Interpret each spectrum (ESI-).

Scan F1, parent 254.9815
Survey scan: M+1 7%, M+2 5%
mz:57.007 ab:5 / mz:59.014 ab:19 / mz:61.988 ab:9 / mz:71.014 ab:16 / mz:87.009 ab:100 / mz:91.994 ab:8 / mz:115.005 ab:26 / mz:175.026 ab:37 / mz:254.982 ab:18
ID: Ion C6H7O9S-, likely [M-H]- of C6H8O9S; structure open. Estimated probability 0.97. Elutes at 4.7 min. CE 53.
Fragment ions: 59.014 = C2H3O2- (loss of C4H4O7S); 71.014 = C3H3O2- (loss of C3H4O7S); 87.009 = C3H3O3- (loss of C3H4O6S); 254.982 = C6H7O9S- precursor
Possible structures for C6H8O9S [M-H]- (probability): 0.43 ascorbic acid 2-sulfate, O=C1OC(C(O)CO)C(O)=C1OS(=O)(=O)O; 0.20 Ascorbic acid 3-sulfate, O=C1OC(C(O)CO)C(OS(=O)(=O)O)=C1O; 0.37 other

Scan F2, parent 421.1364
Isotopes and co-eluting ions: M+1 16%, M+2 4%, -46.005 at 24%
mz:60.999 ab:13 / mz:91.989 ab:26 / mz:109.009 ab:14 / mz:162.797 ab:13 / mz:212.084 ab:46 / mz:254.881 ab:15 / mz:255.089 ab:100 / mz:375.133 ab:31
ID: Composition C18H21N4O8-; not identified further. Likely class: Pteridines and derivatives. Estimated probability 0.99. Elutes at 4.9 min. CE 53.
Fragment ions: 212.084 = C12H10N3O-

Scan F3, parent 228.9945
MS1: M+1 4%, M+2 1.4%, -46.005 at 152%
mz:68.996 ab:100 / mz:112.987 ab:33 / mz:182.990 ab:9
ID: Composition C4H3F6O4-; not identified further. Likely class: Organooxygen compounds. Estimated probability 0.99. Elutes at 5.0 min. CE 53.
Fragment ions: 68.996 = CF3- (loss of C3H3F3O4); 182.990 = C3HF6O2- (loss of CH2O2)

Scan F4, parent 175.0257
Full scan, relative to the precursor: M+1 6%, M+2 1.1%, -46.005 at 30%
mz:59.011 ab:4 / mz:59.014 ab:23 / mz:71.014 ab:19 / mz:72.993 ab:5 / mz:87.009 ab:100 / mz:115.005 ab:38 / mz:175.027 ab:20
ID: Composition C6H7O6-; not identified further. Estimated probability 0.90. Elutes at 7.3 min. CE 53.
Fragment ions: 59.014 = C2H3O2- (loss of C4H4O4); 71.014 = C3H3O2- (loss of C3H4O4); 72.993 = C2HO3- (loss of C4H6O3); 87.009 = C3H3O3- (loss of C3H4O3); 175.027 = C6H7O6- precursor

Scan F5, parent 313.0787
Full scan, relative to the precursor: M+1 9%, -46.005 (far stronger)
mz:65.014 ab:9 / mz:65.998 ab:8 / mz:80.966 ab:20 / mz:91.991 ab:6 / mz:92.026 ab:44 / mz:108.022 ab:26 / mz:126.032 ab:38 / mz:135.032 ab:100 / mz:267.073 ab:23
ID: Composition C11H13N4O7-; not identified further. Likely class: Purine nucleosides. Estimated probability 1.00. Elutes at 7.4 min. CE 53.
Fragment ions: 65.014 = C3HN2-; 65.998 = C3NO-; 92.026 = C4H2N3-; 108.022 = C6H4O2-•; 126.032 = C6H6O3-•; 135.032 = C7H5NO2-•; 267.073 = C10H11N4O5- (loss of CH2O2)

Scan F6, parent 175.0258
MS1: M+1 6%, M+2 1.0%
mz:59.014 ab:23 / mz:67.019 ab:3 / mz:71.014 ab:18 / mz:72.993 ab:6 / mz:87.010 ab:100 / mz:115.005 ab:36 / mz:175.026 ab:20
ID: Composition C6H7O6-; not identified further. Estimated probability 0.90. Elutes at 7.7 min. CE 53.
Fragment ions: 59.014 = C2H3O2- (loss of C4H4O4); 71.014 = C3H3O2- (loss of C3H4O4); 72.993 = C2HO3- (loss of C4H6O3); 87.010 = C3H3O3- (loss of C3H4O3); 175.026 = C6H7O6- precursor

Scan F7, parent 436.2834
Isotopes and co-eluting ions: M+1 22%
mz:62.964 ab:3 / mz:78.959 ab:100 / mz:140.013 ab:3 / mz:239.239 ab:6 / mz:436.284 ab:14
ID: Ion C21H43NO6P-, likely [M-H]- of C21H44NO6P; structure open. Estimated probability 1.00. Elutes at 7.7 min. CE 53.
Fragment ions: 78.959 = O3P-; 239.239 = C16H31O- (loss of C5H12NO5P); 436.284 = C21H43NO6P- precursor

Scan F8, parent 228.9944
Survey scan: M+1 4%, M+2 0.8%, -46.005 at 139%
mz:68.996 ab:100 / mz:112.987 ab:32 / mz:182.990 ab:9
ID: Composition C4H3F6O4-; not identified further. Likely class: Organooxygen compounds. Estimated probability 0.99. Elutes at 7.7 min. CE 53.
Fragment ions: 68.996 = CF3- (loss of C3H3F3O4); 182.990 = C3HF6O2- (loss of CH2O2)

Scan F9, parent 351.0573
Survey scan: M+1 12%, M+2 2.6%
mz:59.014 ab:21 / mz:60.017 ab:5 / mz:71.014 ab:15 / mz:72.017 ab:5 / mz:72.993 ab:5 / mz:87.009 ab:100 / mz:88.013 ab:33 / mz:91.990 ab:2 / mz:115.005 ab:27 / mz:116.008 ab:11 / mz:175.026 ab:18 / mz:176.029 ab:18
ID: Composition C12H15O12-; not identified further. Estimated probability 1.00. Elutes at 7.8 min. CE 53.
Fragment ions: 59.014 = C2H3O2-; 71.014 = C3H3O2-; 72.993 = C2HO3-; 87.009 = C3H3O3-
Possible structures for C6H8O6 [2M-H]- (probability): 0.30 Ascorbic acid, O=C1OC(C(O)CO)C(O)=C1O; 0.25 1,5,6-trihydroxyhexane-2,3,4-trione, O=C(CO)C(=O)C(=O)C(O)CO; 0.12 2-oxopropanoyl 2,3-dihydroxypropanoate, CC(=O)C(=O)OC(=O)C(O)CO; 0.10 5-dehydro-4-deoxy-glucuronic acid, O=CC(O)C(O)CC(=O)C(=O)O; 0.23 other

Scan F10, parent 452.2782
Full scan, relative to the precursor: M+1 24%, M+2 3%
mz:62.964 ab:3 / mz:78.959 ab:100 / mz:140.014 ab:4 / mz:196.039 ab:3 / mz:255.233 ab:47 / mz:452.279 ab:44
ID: Level 3: LPE 16:0 | C21H44NO7P | [M-H]-. Elutes at 7.8 min. CE 53.
Fragment ions: 78.959 = O3P-; 255.233 = C16H31O2- (loss of C5H12NO5P); 452.279 = C21H43NO7P- precursor

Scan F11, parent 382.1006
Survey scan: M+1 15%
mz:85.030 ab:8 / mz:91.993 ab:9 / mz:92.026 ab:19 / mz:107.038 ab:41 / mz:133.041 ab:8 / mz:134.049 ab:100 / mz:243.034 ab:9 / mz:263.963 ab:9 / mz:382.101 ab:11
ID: Composition C14H16N5O8-; not identified further. Likely class: Purine nucleosides. Estimated probability 1.00. Elutes at 8.1 min. CE 53.
Fragment ions: 85.030 = C4H5O2-; 92.026 = C4H2N3-; 107.038 = C6H5NO-•; 133.041 = C7H5N2O-; 134.049 = C7H6N2O-•; 382.101 = C14H16N5O8- precursor
Possible structures for C14H17N5O8 [M-H]- (probability): 0.37 S-N6-succinyladenosine, O=C(O)CC(Nc1ncnc2c1ncn2C1OC(CO)C(O)C1O)C(=O)O; 0.63 other

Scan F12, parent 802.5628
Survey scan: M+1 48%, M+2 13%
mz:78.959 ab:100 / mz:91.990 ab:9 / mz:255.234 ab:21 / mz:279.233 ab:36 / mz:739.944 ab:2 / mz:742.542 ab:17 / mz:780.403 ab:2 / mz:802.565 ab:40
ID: phosphatidylcholine; PC 16:0_18:2; C42H80NO8P; [M+HCOO]-. Elutes at 8.3 min. CE 53.
Fragment ions: 78.959 = O3P-; 255.234 = C16H31O2-; 279.233 = C18H31O2-; 742.542 = C41H77NO8P- (loss of C2H4O2); 802.565 = C43H81NO10P- precursor

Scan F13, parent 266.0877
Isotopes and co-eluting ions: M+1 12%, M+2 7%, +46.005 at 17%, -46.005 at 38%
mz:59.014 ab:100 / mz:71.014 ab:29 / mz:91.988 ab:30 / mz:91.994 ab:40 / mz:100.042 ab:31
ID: Composition C9H16NO8-; not identified further. Likely class: Organooxygen compounds. Estimated probability 0.94. Elutes at 8.5 min. CE 53.
Fragment ions: 59.014 = C2H3O2-; 71.014 = C3H3O2- (loss of C6H13NO6)

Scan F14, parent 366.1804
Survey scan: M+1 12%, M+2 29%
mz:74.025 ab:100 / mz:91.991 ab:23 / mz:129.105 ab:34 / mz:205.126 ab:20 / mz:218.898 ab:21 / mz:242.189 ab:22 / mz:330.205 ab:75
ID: Ion C15H29ClN3O5-, likely [M+Cl]- of C15H29N3O5; structure open. Estimated probability 0.95. Elutes at 8.8 min. CE 53.
Fragment ions: 74.025 = C2H4NO2-; 91.991 = C2H3ClNO-; 330.205 = C15H28N3O5- (loss of HCl)
Possible structures for C15H29N3O5 [M+Cl]- (probability): 0.11 Val-Leu-Thr, CC(C)CC(NC(=O)C(N)C(C)C)C(=O)NC(C(=O)O)C(C)O; 0.09 Val-Ile-Thr, CCC(C)C(NC(=O)C(N)C(C)C)C(=O)NC(C(=O)O)C(C)O; 0.80 other

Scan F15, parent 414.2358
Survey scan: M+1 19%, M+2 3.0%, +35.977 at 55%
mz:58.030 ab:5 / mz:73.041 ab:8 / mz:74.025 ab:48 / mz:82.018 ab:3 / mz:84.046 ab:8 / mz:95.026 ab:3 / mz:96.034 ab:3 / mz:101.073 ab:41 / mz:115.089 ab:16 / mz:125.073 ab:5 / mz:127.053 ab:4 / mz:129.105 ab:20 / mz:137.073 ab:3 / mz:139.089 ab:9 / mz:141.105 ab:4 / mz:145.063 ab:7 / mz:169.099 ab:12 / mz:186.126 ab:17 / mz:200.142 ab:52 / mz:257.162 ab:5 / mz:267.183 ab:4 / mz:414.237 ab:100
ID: Ion C18H32N5O6-, likely [M-H]- of C18H33N5O6; structure open. Likely class: Polypeptides. Estimated probability 0.95. Elutes at 8.9 min. CE 53.
Fragment ions: 58.030 = C2H4NO-; 73.041 = C2H5N2O-; 74.025 = C2H4NO2-; 84.046 = C4H6NO-; 95.026 = C4H3N2O-; 101.073 = C4H9N2O-; 137.073 = C7H9N2O-; 141.105 = C7H13N2O-; 169.099 = C8H13N2O2-; 186.126 = C8H16N3O2-; 200.142 = C9H18N3O2-; 257.162 = C11H21N4O3- (loss of C7H11NO3); 267.183 = C13H23N4O2- (loss of C5H9NO4); 414.237 = C18H32N5O6- precursor
Possible structures for C18H33N5O6 [M-H]- (probability): 0.15 CCC(C)C(N)C(=O)NCC(=O)NC(C(=O)NC(C)C(=O)NCC(=O)O)C(C)C; 0.07 CC(NC(=O)C(N)C(C)C)C(=O)NC(C(=O)NC(C)C(=O)NCC(=O)O)C(C)C; 0.03 CC(C)CC(N)C(=O)NCC(=O)NC(C(=O)NC(C)C(=O)NCC(=O)O)C(C)C (in silico); 0.75 other

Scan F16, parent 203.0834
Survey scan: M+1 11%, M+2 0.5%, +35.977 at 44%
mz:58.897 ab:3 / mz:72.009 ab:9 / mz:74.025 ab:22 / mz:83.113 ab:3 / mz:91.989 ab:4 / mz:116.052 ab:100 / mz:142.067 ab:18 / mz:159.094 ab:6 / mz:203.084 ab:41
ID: [M-H]- of Tryptophan (C11H12N2O2); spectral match. NC(Cc1c[nH]c2ccccc12)C(=O)O. Class: Organoheterocyclic compounds / Indoles and derivatives. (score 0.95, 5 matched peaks). Elutes at 8.9 min. CE 53.
Fragment ions: 72.009 = C2H2NO2- (loss of C9H9N); 74.025 = C2H4NO2- glycinate; 159.094 = C10H11N2- (loss of CO2); 203.084 = C11H11N2O2- precursor

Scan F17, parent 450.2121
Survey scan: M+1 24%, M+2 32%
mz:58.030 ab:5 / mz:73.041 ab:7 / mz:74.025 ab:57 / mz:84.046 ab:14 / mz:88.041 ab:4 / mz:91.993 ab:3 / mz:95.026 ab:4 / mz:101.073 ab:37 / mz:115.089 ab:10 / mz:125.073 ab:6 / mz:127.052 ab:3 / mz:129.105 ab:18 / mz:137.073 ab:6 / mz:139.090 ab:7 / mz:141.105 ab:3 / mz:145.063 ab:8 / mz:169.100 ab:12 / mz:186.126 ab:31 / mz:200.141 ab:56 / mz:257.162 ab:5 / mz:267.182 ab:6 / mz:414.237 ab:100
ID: Ion C18H33ClN5O6-, likely [M+Cl]- of C18H33N5O6; structure open. Likely class: Polypeptides. Estimated probability 0.94. Elutes at 8.9 min. CE 53.
Fragment ions: 58.030 = C2H4NO-; 73.041 = C2H5N2O-; 74.025 = C2H4NO2-; 84.046 = C4H6NO-; 88.041 = C3H6NO2-; 95.026 = C4H3N2O-; 101.073 = C4H9N2O-; 137.073 = C6H14ClO-; 186.126 = C8H16N3O2-; 200.141 = C9H18N3O2-; 257.162 = C11H21N4O3- (loss of C7H12ClNO3); 414.237 = C18H32N5O6- (loss of HCl)
Possible structures for C18H33N5O6 [M+Cl]- (probability): 0.10 CCC(C)C(N)C(=O)NCC(=O)NC(C(=O)NC(C)C(=O)NCC(=O)O)C(C)C; 0.08 CC(C)CC(N)C(=O)NCC(=O)NC(C(=O)NC(C)C(=O)NCC(=O)O)C(C)C (in silico); 0.82 other

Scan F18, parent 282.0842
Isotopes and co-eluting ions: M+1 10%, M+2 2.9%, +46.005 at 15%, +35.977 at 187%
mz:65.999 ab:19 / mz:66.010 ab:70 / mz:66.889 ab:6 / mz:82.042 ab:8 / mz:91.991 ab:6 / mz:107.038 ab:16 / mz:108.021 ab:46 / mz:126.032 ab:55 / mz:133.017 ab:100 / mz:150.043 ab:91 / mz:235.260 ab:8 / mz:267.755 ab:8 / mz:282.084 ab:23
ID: [M-H]-, C10H13N5O5, Nc1nc(=O)c2ncn(C3OC(CO)C(O)C3O)c2[nH]1, Guanosine [level 2]. Class: Nucleosides, nucleotides, and analogues > Purine nucleosides. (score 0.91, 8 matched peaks). Elutes at 8.9 min. CE 53.
Fragment ions: 65.999 = C3NO-; 107.038 = C6H5NO-•; 126.032 = C6H6O3-•; 150.043 = C7H6N2O2-•; 282.084 = C10H12N5O5- precursor

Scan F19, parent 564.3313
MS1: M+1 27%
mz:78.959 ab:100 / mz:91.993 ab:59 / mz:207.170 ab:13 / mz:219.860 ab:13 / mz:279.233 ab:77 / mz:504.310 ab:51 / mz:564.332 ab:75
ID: Lipid: LPC 18:2 (C26H50NO7P, [M+HCOO]-). Elutes at 9.0 min. CE 53.
Fragment ions: 78.959 = O3P-; 279.233 = C18H31O2-; 504.310 = C25H47NO7P- (loss of C2H4O2); 564.332 = C27H51NO9P- precursor

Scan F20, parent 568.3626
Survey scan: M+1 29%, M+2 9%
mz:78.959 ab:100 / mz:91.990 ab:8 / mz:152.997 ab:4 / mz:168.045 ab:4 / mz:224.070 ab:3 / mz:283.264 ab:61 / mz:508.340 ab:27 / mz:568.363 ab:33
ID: Level 3: LPC 18:0 | C26H54NO7P | [M+HCOO]-. Elutes at 9.0 min. CE 53.
Fragment ions: 78.959 = O3P-; 152.997 = C3H6O5P-; 283.264 = C18H35O2-; 508.340 = C25H51NO7P- (loss of C2H4O2); 568.363 = C27H55NO9P- precursor

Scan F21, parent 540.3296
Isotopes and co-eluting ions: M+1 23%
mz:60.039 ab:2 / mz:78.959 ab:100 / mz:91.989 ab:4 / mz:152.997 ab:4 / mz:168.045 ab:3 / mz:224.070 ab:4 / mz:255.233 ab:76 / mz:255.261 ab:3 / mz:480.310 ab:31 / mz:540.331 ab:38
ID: [M+HCOO]- of LPC 16:0, C24H50NO7P (rule-based lipid annotation). Elutes at 9.0 min. CE 53.
Fragment ions: 78.959 = O3P-; 224.070 = C7H15NO5P-; 255.233 = C16H31O2-; 480.310 = C23H47NO7P- (loss of C2H4O2); 540.331 = C25H51NO9P- precursor

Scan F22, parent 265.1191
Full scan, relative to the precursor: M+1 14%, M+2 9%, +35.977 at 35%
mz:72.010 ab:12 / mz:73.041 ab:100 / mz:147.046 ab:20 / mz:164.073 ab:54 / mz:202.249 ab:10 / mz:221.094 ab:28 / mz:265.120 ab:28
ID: H-Thr-Phe-OH, CC(O)C(N)C(=O)NC(Cc1ccccc1)C(=O)O or a close isomer (C13H18N2O4, [M-H]-). Likely class: Carboxylic acids and derivatives. Estimated probability 0.93. Elutes at 9.1 min. CE 53.
Fragment ions: 72.010 = C2H2NO2- (loss of C11H15NO2); 73.041 = C2H5N2O- (loss of C11H12O3); 164.073 = C9H10NO2- (loss of C4H7NO2); 221.094 = C11H13N2O3- (loss of C2H4O); 265.120 = C13H17N2O4- precursor
Possible structures for C13H18N2O4 [M-H]- (probability): 0.93 H-Thr-Phe-OH, CC(O)C(N)C(=O)NC(Cc1ccccc1)C(=O)O; 0.07 other

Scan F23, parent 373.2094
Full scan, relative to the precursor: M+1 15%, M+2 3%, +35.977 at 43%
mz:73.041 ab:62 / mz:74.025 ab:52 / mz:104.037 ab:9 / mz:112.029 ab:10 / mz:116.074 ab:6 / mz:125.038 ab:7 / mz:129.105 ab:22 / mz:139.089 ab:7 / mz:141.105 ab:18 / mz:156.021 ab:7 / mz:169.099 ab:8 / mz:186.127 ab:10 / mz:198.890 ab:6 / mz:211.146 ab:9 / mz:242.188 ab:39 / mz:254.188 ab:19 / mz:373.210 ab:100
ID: Ion C16H29N4O6-, likely [M-H]- of C16H30N4O6; structure open. Likely class: Polypeptides. Estimated probability 0.97. Elutes at 9.5 min. CE 53.
Fragment ions: 73.041 = C2H5N2O-; 74.025 = C2H4NO2-; 211.146 = C11H19N2O2- (loss of C5H10N2O4); 242.188 = C12H24N3O2- (loss of C4H5NO4); 254.188 = C13H24N3O2- (loss of C3H5NO4); 373.210 = C16H29N4O6- precursor
Possible structures for C16H30N4O6 [M-H]- (probability): 0.06 CC(C)CC(NC(=O)CN)C(=O)NC(C(=O)NC(CO)C(=O)O)C(C)C (in silico); 0.05 CCC(C)C(NC(=O)CN)C(=O)NC(C(=O)NC(CO)C(=O)O)C(C)C (in silico); 0.89 other

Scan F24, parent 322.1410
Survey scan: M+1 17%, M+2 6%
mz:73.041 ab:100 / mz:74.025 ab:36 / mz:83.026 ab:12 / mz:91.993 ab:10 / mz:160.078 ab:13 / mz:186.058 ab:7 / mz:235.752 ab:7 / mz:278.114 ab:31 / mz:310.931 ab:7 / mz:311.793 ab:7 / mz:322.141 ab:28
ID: Ion C15H20N3O5-, likely [M-H]- of C15H21N3O5; structure open. Estimated probability 0.99. Elutes at 9.9 min. CE 53.
Fragment ions: 73.041 = C2H5N2O-; 74.025 = C2H4NO2-; 83.026 = C3H3N2O-; 160.078 = C10H10NO- (loss of C5H10N2O4); 322.141 = C15H20N3O5- precursor
Possible structures for C15H21N3O5 [M-H]- (probability): 0.17 Thr-Phe-Gly, CC(O)C(N)C(=O)NC(Cc1ccccc1)C(=O)NCC(=O)O; 0.14 Gly-Phe-Thr, CC(O)C(NC(=O)C(Cc1ccccc1)NC(=O)CN)C(=O)O; 0.69 other

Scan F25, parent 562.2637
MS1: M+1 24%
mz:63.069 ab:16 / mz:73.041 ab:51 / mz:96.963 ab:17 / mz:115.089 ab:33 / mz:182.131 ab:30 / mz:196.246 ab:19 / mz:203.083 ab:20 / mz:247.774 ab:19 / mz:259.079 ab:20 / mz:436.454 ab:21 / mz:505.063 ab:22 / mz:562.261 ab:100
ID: Not annotated. Elutes at 10.1 min. CE 53.

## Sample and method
Species: Mus musculus
Instrument: Thermo Q Exactive Orbitrap
Time: 4 h after injection
Treatment: intracerebroventricular leptin
Dose: 3 µg per mouse
Material: duodenum intestinal content
Run details: chromatography: HILIC; Merck SeQuant ZIC-HILIC (150 x 2.1 mm, 5 µm); treatment group: Leptin
Data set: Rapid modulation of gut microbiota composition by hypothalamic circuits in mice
